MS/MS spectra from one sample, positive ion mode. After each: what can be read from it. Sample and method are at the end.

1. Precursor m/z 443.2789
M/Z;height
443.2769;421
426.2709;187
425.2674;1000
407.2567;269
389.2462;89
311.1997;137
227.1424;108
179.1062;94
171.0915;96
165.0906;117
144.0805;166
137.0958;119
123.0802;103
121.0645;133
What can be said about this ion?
Ion formula C27H39O5+; adduct and structure open. RT = 248 s.
Fragment ions: 443.2769: C27H39O5+ precursor; 425.2674: C27H37O4+; 407.2567: C27H35O3+; 389.2462: C27H33O2+; 311.1997: C21H27O2+; 227.1424: C16H19O+; 179.1062: C11H15O2+; 165.0906: C10H13O2+; 137.0958: C9H13O+; 123.0802: C8H11O+; 121.0645: C8H9O+

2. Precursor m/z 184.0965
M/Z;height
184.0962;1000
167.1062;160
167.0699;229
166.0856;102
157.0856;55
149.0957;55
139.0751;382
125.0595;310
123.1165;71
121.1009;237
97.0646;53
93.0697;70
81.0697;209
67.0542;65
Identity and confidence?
Ion formula C9H14NO3+; adduct and structure open. RT = 250 s.
Fragment ions: 184.0962: C9H14NO3+ precursor; 167.0699: C9H11O3+; 166.0856: C9H12NO2+; 157.0856: C8H13O3+; 139.0751: C8H11O2+; 125.0595: C7H9O2+; 97.0646: C6H9O+; 93.0697: C7H9+; 81.0697: C6H9+; 67.0542: C5H7+

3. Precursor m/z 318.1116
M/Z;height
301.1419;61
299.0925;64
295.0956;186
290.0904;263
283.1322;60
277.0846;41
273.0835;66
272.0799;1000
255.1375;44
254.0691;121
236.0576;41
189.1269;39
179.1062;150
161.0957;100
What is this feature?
Unknown. RT = 239 s

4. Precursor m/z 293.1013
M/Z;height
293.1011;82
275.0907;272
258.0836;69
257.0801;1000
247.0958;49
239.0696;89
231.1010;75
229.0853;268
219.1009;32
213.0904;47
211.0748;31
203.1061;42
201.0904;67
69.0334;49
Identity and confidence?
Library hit: Altenuene; C15H16O6; [M+H]+; COc1cc(O)c2c(c1)C1=CC(O)C(O)CC1(C)OC2=O. Belongs to Organoheterocyclic compounds / Benzopyrans. RT = 240 s.
Fragment ions: 293.1011: C15H17O6+ precursor; 275.0907: C15H15O5+; 257.0801: C15H13O4+; 247.0958: C14H15O4+; 239.0696: C15H11O3+; 231.1010: C14H15O3+; 229.0853: C14H13O3+; 219.1009: C13H15O3+; 213.0904: C14H13O2+; 211.0748: C14H11O2+; 203.1061: C13H15O2+; 201.0904: C13H13O2+

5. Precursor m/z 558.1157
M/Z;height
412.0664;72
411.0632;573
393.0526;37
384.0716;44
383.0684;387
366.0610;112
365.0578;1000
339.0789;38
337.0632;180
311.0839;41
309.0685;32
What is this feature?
Unassigned. RT = 235 s

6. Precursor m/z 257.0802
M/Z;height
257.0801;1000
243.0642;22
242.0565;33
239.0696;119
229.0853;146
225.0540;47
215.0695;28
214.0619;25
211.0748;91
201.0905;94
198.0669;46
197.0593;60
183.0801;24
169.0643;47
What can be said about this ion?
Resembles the [M+H]+ spectrum of (R)Semivioxanthin (COc1cc(O)c2c(O)c3c(cc2c1)CC(C)OC3=O, m/z 275.0914); the precursor differs by -H2O. That gives C15H13O4+. The scaffold is a hypothesis. RT = 230 s.
Fragment ions: 257.0801: C15H13O4+ precursor; 242.0565: C14H10O4+•; 239.0696: C15H11O3+; 229.0853: C14H13O3+; 225.0540: C14H9O3+; 214.0619: C13H10O3+•; 211.0748: C14H11O2+; 201.0905: C13H13O2+; 198.0669: C13H10O2+•; 197.0593: C13H9O2+; 183.0801: C13H11O+

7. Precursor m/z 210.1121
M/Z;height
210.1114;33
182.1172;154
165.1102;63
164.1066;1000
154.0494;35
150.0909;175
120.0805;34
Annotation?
Ion formula C11H16NO3+; adduct and structure open. RT = 230 s.
Fragment ions: 210.1114: C11H16NO3+ precursor; 182.1172: C10H16NO2+; 164.1066: C10H14NO+; 150.0909: C9H12NO+

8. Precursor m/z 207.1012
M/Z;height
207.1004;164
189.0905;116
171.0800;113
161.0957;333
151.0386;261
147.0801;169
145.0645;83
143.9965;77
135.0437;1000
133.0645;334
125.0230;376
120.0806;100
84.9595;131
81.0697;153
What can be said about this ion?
Precursor ion composition C12H15O3+; no structure assigned. RT = 252 s.
Fragment ions: 207.1004: C12H15O3+ precursor; 189.0905: C12H13O2+; 171.0800: C12H11O+; 161.0957: C11H13O+; 151.0386: C8H7O3+; 147.0801: C10H11O+; 145.0645: C10H9O+; 135.0437: C8H7O2+; 133.0645: C9H9O+; 125.0230: C6H5O3+; 81.0697: C6H9+

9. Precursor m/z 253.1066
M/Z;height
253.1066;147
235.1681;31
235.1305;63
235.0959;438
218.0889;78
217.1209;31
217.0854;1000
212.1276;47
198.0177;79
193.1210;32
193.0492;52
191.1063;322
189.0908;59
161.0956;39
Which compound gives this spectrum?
Likely formula C13H16O5 ([M+H]+, ion C13H17O5+). RT = 243 s.
Fragment ions: 253.1066: C13H17O5+ precursor; 235.0959: C13H15O4+; 217.0854: C13H13O3+; 193.0492: C10H9O4+; 191.1063: C12H15O2+; 189.0908: C12H13O2+

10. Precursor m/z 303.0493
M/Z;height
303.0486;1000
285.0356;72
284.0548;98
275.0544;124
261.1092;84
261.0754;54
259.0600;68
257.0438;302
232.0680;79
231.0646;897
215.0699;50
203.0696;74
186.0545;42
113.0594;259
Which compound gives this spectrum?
Ion formula C15H11O7+; adduct and structure open. RT = 243 s.
Fragment ions: 303.0486: C15H11O7+ precursor; 275.0544: C14H11O6+; 259.0600: C14H11O5+; 257.0438: C14H9O5+; 231.0646: C13H11O4+; 215.0699: C13H11O3+; 203.0696: C12H11O3+

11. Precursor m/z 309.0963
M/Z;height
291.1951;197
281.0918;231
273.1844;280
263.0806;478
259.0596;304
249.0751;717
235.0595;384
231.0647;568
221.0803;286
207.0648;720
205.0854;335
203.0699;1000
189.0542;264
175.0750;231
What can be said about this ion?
Unassigned. RT = 239 s

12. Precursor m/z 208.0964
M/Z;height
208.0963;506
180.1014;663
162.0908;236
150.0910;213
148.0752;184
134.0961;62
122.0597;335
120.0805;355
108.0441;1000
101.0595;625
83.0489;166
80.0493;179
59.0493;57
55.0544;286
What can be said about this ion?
Ion formula C11H14NO3+; adduct and structure open. RT = 234 s.
Fragment ions: 208.0963: C11H14NO3+ precursor; 180.1014: C10H14NO2+; 162.0908: C10H12NO+; 150.0910: C9H12NO+; 148.0752: C9H10NO+; 134.0961: C9H12N+; 122.0597: C7H8NO+; 120.0805: C8H10N+; 108.0441: C6H6NO+; 101.0595: C5H9O2+; 83.0489: C5H7O+; 80.0493: C5H6N+; 59.0493: C3H7O+; 55.0544: C4H7+

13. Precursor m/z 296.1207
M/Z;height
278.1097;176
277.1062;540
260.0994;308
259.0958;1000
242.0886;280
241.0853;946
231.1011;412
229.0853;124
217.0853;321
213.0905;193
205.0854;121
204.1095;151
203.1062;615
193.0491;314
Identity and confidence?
Unassigned. RT = 231 s

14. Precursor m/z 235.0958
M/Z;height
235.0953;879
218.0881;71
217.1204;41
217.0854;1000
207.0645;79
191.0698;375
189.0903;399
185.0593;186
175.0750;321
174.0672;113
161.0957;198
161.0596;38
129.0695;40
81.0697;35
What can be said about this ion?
Likely formula C13H14O4 ([M+H]+, ion C13H15O4+). RT = 238 s.
Fragment ions: 235.0953: C13H15O4+ precursor; 217.0854: C13H13O3+; 207.0645: C11H11O4+; 191.0698: C11H11O3+; 189.0903: C12H13O2+; 185.0593: C12H9O2+; 175.0750: C11H11O2+; 174.0672: C11H10O2+•; 161.0957: C11H13O+; 129.0695: C10H9+

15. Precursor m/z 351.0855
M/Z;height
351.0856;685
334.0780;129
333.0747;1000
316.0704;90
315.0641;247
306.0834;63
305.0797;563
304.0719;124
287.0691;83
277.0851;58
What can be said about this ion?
Ion formula C20H15O6+; adduct and structure open. RT = 235 s.
Fragment ions: 351.0856: C20H15O6+ precursor; 333.0747: C20H13O5+; 315.0641: C20H11O4+; 305.0797: C19H13O4+; 304.0719: C19H12O4+•; 287.0691: C19H11O3+; 277.0851: C18H13O3+

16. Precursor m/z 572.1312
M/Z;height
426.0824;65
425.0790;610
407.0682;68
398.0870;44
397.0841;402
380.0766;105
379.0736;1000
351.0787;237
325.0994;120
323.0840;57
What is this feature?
No annotation. RT = 240 s

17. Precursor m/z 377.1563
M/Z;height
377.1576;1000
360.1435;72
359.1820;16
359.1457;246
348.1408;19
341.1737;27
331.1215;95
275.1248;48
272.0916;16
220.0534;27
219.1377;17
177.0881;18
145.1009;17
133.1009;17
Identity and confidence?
Likely formula C18H26O7 ([M+Na]+, ion C18H26NaO7+). RT = 234 s.
Fragment ions: 377.1576: C18H26NaO7+ precursor; 359.1457: C18H24NaO6+; 275.1248: C14H20NaO4+; 219.1377: C14H19O2+; 177.0881: C9H14NaO2+; 145.1009: C11H13+; 133.1009: C10H13+

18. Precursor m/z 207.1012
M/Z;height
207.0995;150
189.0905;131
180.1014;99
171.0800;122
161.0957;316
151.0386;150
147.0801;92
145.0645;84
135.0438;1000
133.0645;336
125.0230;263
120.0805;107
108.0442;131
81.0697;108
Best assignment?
Level 4: C12H15O3+. RT = 241 s.
Fragment ions: 207.0995: C12H15O3+ precursor; 189.0905: C12H13O2+; 171.0800: C12H11O+; 161.0957: C11H13O+; 151.0386: C8H7O3+; 147.0801: C10H11O+; 145.0645: C10H9O+; 135.0438: C8H7O2+; 133.0645: C9H9O+; 125.0230: C6H5O3+; 81.0697: C6H9+

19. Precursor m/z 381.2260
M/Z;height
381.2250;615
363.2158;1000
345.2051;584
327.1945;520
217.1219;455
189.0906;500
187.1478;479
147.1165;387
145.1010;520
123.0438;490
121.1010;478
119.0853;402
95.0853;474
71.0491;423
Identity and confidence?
Ion formula C21H33O6+; adduct and structure open. RT = 242 s.
Fragment ions: 381.2250: C21H33O6+ precursor; 363.2158: C21H31O5+; 345.2051: C21H29O4+; 327.1945: C21H27O3+; 217.1219: C14H17O2+; 189.0906: C12H13O2+; 187.1478: C14H19+; 147.1165: C11H15+; 145.1010: C11H13+; 123.0438: C7H7O2+; 119.0853: C9H11+; 95.0853: C7H11+; 71.0491: C4H7O+

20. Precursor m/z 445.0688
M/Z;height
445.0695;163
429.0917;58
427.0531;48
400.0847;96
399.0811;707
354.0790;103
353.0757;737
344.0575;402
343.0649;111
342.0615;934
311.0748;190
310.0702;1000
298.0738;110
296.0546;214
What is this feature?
No confident match or formula. RT = 236 s

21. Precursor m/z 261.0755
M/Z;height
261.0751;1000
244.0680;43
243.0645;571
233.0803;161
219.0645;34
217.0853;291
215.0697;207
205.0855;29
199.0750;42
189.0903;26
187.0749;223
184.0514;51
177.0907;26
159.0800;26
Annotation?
Likely formula C14H12O5 ([M+H]+, ion C14H13O5+). RT = 254 s.
Fragment ions: 261.0751: C14H13O5+ precursor; 243.0645: C14H11O4+; 233.0803: C13H13O4+; 219.0645: C12H11O4+; 217.0853: C13H13O3+; 215.0697: C13H11O3+; 205.0855: C12H13O3+; 199.0750: C13H11O2+; 189.0903: C12H13O2+; 187.0749: C12H11O2+; 177.0907: C11H13O2+; 159.0800: C11H11O+
Ranked candidates: 1-deoxyrubralactone, COc1cc(O)c2c(=O)oc3c(c2c1)C(C)CC3=O as [M+H]+ (0.19); Alternarienonic acid, COc1cc(O)c(C(=O)O)c(C2=C(C)CC(O)C2=O)c1 as [M+H-H2O]+ (0.07); something else (0.74)

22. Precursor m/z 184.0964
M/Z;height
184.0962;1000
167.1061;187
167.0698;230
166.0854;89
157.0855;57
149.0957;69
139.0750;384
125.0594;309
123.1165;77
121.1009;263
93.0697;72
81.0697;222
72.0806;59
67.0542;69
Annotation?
Likely formula C9H13NO3 ([M+H]+, ion C9H14NO3+). RT = 240 s.
Fragment ions: 184.0962: C9H14NO3+ precursor; 167.0698: C9H11O3+; 166.0854: C9H12NO2+; 157.0855: C8H13O3+; 139.0750: C8H11O2+; 125.0594: C7H9O2+; 93.0697: C7H9+; 81.0697: C6H9+; 72.0806: C4H10N+; 67.0542: C5H7+
Ranked candidates for C9H13NO3 [M+H]+: 3-Aipta, CC(=O)C1=C(O)C(C(C)C)NC1=O (0.20); something else (0.80)

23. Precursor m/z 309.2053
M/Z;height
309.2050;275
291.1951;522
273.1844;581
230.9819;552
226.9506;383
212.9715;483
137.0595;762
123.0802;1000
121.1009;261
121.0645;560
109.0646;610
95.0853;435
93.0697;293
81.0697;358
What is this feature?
Ion formula C18H29O4+; adduct and structure open. RT = 247 s.
Fragment ions: 309.2050: C18H29O4+ precursor; 291.1951: C18H27O3+; 273.1844: C18H25O2+; 137.0595: C8H9O2+; 123.0802: C8H11O+; 121.0645: C8H9O+; 109.0646: C7H9O+; 95.0853: C7H11+; 93.0697: C7H9+; 81.0697: C6H9+

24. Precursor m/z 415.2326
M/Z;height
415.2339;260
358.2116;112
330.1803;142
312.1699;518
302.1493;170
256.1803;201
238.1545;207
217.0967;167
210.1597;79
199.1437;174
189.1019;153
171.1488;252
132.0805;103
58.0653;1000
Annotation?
C22H30N4O4, seen as [M+H]+. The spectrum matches Tentoxin, C1(=O)CNC(=O)C(=Cc2ccccc2)N(C)C(=O)C(CC(C)C)NC(=O)C(C)N1C (MSI level 2). No standard was run, so an isomer is possible. (Carboxylic acids and derivatives). RT = 259 s.
Fragment ions: 415.2339: C22H31N4O4+ precursor; 358.2116: C20H28N3O3+; 330.1803: C18H24N3O3+; 312.1699: C18H22N3O2+; 302.1493: C16H20N3O3+; 256.1803: C16H22N3+; 238.1545: C12H20N3O2+; 217.0967: C12H13N2O2+; 210.1597: C11H20N3O+; 199.1437: C10H19N2O2+; 189.1019: C11H13N2O+; 171.1488: C9H19N2O+; 132.0805: C9H10N+; 58.0653: C3H8N+

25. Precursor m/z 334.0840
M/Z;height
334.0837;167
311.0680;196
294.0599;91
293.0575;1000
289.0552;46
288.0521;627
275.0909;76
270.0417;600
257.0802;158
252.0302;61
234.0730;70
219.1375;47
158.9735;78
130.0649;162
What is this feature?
No annotation. RT = 238 s

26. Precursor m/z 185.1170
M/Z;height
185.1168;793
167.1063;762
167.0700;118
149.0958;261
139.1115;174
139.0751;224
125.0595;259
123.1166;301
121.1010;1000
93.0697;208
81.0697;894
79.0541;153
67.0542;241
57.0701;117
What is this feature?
Likely formula C10H16O3 ([M+H]+, ion C10H17O3+). RT = 228 s.
Fragment ions: 185.1168: C10H17O3+ precursor; 167.1063: C10H15O2+; 149.0958: C10H13O+; 139.1115: C9H15O+; 139.0751: C8H11O2+; 125.0595: C7H9O2+; 123.1166: C9H15+; 93.0697: C7H9+; 81.0697: C6H9+; 79.0541: C6H7+; 67.0542: C5H7+; 57.0701: C4H9+

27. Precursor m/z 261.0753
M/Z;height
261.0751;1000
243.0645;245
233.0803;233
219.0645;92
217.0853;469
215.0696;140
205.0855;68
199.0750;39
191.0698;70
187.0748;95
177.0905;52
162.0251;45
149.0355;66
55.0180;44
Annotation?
Ion formula C14H13O5+; adduct and structure open. RT = 226 s.
Fragment ions: 261.0751: C14H13O5+ precursor; 243.0645: C14H11O4+; 233.0803: C13H13O4+; 219.0645: C12H11O4+; 217.0853: C13H13O3+; 215.0696: C13H11O3+; 205.0855: C12H13O3+; 199.0750: C13H11O2+; 191.0698: C11H11O3+; 187.0748: C12H11O2+; 177.0905: C11H13O2+; 55.0180: C3H3O+

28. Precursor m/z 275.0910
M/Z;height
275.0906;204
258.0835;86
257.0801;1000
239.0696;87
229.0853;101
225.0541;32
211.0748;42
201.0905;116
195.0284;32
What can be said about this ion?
Ion formula C15H15O5+; adduct and structure open. Likely class: Benzopyrans. RT = 229 s.
Fragment ions: 275.0906: C15H15O5+ precursor; 257.0801: C15H13O4+; 239.0696: C15H11O3+; 229.0853: C14H13O3+; 211.0748: C14H11O2+; 201.0905: C13H13O2+

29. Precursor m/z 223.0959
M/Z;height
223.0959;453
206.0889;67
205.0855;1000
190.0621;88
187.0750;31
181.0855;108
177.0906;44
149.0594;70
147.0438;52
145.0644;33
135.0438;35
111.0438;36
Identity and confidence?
Likely formula C12H14O4 ([M+H]+, ion C12H15O4+). RT = 242 s.
Fragment ions: 223.0959: C12H15O4+ precursor; 205.0855: C12H13O3+; 181.0855: C10H13O3+; 177.0906: C11H13O2+; 149.0594: C9H9O2+; 147.0438: C9H7O2+

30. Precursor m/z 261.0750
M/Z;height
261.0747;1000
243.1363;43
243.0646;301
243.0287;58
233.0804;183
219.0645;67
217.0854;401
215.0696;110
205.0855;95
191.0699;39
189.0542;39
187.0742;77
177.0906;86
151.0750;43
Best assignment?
Ion formula C14H13O5+; adduct and structure open. RT = 237 s.
Fragment ions: 261.0747: C14H13O5+ precursor; 243.0646: C14H11O4+; 233.0804: C13H13O4+; 219.0645: C12H11O4+; 217.0854: C13H13O3+; 215.0696: C13H11O3+; 205.0855: C12H13O3+; 191.0699: C11H11O3+; 189.0542: C11H9O3+; 187.0742: C12H11O2+; 177.0906: C11H13O2+

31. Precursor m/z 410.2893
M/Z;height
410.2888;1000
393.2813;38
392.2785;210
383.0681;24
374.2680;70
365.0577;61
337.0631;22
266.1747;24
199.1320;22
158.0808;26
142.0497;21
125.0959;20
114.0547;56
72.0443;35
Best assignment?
Likely formula C23H39NO5 ([M+H]+, ion C23H40NO5+). RT = 259 s.
Fragment ions: 410.2888: C23H40NO5+ precursor; 392.2785: C23H38NO4+; 374.2680: C23H36NO3+; 266.1747: C15H24NO3+; 199.1320: C11H19O3+; 158.0808: C7H12NO3+; 142.0497: C6H8NO3+; 125.0959: C8H13O+; 114.0547: C5H8NO2+; 72.0443: C3H6NO+

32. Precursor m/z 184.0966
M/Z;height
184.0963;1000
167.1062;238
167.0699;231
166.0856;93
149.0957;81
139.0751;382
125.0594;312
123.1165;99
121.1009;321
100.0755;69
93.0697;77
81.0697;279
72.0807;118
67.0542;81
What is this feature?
Likely formula C9H13NO3 ([M+H]+, ion C9H14NO3+). RT = 229 s.
Fragment ions: 184.0963: C9H14NO3+ precursor; 167.0699: C9H11O3+; 166.0856: C9H12NO2+; 139.0751: C8H11O2+; 125.0594: C7H9O2+; 100.0755: C5H10NO+; 93.0697: C7H9+; 81.0697: C6H9+; 72.0807: C4H10N+; 67.0542: C5H7+
Ranked candidates for C9H13NO3 [M+H]+: 3-Aipta, CC(=O)C1=C(O)C(C(C)C)NC1=O (0.20); something else (0.80)

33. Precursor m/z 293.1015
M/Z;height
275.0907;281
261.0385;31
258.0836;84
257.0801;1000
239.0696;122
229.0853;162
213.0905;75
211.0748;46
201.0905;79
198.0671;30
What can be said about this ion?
Putatively Altenuene (C15H16O6, [M+H]+): COc1cc(O)c2c(c1)C1=CC(O)C(O)CC1(C)OC2=O Stereochemistry is not determined. Class: Benzopyrans. RT = 229 s.
Fragment ions: 275.0907: C15H15O5+; 257.0801: C15H13O4+; 239.0696: C15H11O3+; 229.0853: C14H13O3+; 213.0905: C14H13O2+; 211.0748: C14H11O2+; 201.0905: C13H13O2+

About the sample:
Organism: Alternaria
Instrument: Q Exactive
Method: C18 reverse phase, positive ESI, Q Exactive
Extract: ethyl acetate
Material: fungal culture extract
Time: 3 weeks
Title: Chemical and Genetic Fungal Diversity
Tags: LCMS, ALTERNARIA
